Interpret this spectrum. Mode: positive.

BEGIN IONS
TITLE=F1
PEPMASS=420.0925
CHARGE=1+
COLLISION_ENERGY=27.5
70.066 12 C4H8N+
121.028 14 C7H5O2+
255.065 75 C15H11O4+
265.049 100 C16H9O4+
269.080 16 C16H13O4+
280.060 17 C16H10NO4+
281.043 13
283.060 24 C16H11O5+
313.071 14 C17H13O6+
402.082 33 C19H16NO9+ (loss of H2O)
END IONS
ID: Best ion formula, uncertain: C19H18NO10+.

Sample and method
Source given for the study: Scutellaria barbata
Acquired on: Q Exactive
Data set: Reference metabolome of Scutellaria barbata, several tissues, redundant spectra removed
